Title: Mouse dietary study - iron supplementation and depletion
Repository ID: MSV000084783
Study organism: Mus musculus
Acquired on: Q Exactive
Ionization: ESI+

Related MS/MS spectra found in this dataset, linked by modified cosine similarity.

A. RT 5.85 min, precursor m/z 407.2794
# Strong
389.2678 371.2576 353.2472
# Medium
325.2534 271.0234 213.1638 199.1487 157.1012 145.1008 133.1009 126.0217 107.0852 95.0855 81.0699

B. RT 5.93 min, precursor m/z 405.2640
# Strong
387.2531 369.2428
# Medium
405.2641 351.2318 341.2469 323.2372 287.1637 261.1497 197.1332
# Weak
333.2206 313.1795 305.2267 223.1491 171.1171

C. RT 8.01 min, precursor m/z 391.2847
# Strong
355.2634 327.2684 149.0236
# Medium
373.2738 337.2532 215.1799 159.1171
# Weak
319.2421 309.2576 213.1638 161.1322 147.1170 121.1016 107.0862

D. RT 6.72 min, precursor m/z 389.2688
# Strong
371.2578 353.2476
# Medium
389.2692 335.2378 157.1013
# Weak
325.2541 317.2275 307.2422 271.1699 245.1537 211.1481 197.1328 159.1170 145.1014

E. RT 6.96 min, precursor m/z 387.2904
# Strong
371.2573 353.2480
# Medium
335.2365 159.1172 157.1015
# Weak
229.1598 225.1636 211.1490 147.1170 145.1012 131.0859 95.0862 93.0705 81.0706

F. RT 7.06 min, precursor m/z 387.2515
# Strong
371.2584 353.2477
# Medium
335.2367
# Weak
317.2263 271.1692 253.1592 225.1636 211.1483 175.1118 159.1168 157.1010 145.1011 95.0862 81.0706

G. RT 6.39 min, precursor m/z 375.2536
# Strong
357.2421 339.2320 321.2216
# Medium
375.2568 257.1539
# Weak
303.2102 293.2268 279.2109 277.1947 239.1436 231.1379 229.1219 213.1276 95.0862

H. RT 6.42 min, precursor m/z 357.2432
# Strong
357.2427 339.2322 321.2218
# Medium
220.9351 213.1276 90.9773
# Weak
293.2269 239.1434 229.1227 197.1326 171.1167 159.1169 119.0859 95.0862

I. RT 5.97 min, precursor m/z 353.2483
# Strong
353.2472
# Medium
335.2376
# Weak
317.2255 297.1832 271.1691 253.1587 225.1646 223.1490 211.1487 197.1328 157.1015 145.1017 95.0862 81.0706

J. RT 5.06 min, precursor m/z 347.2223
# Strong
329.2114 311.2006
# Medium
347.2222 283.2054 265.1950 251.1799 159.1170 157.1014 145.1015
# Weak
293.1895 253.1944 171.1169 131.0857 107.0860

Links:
D - F: 2.0173 (+H2)
D - E: 1.9784 (+O -CH2)
D - J: 42.0465 (+C3H6)
D - G: 14.0153 (+CH2)
B - D: 15.9952 (+O)
D - I: 36.0206 (+H4O2)
C - D: 2.0159 (+H2)
A - D: 18.0106 (+H2O)
D - H: 32.0257 (+CH4O)

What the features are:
D: [M+H-2H2O]+, C24H40O6, C(CC(C)C1CCC2C3C(O)C(O)C4CC(O)CCC4(C)C3CC(O)C12C)C(=O)O, 3alpha,6beta,7beta,12alpha-Tetrahydroxy-5beta-cholan-24-oic Acid [level 2]
F: Main product ions: 175.1118 C12H15O+, 159.1168 C12H15+, 157.1010 C12H13+. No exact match. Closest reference: 3alpha,6beta,7beta,12alpha-Tetrahydroxy-5beta-cholan-24-oic Acid, CC(CCC(=O)O)C1CCC2C3C(O)C(O)C4CC(O)CCC4(C)C3CC(O)C12C ([M+H-2H2O]+ 389.2686), shifted by -2.0157 (-H2). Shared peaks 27, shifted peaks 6. Ion formula C24H35O4+. The scaffold is a hypothesis.
E: Peaks explained: 353.2480 C24H33O2+, 335.2365 C24H31O+. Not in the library, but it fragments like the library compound (CC(CCC(=O)O)C1CCC2C3C(=O)CC4CC(=O)CCC4(C)C3CCC12C) offset by -1.9793 = +CH2 -O. (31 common, 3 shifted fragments) So [M+H]+ of C25H38O3. Treat the relationship as a lead only.
J: Composition C21H31O4+; not identified further. Class: Steroids and steroid derivatives.
G: Assigned ions: 339.2320 C23H31O2+, 321.2216 C23H29O+, 257.1539 C17H21O2+, 231.1379 C15H19O2+, 213.1276 C15H17O+, 95.0862 C7H11+. Composition C23H35O4+; not identified further.
B: Composition C24H37O5+; not identified further.
I: Composition C24H33O2+; not identified further. May be an in-source fragment.
C: Composition C24H39O4+; not identified further.
A: Formula C24H38O5, ion [M+H]+. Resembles 3-alpha-7-beta-12-keto (CC(CCC(=O)O)C1CCC2C3C(O)CC4CC(O)CCC4(C)C3CC(=O)C12C) but not peak for peak; possibly an isomer.
H: Composition C23H33O3+; not identified further. Co-elutes with G, which gives this ion as a fragment: possibly formed in the source.
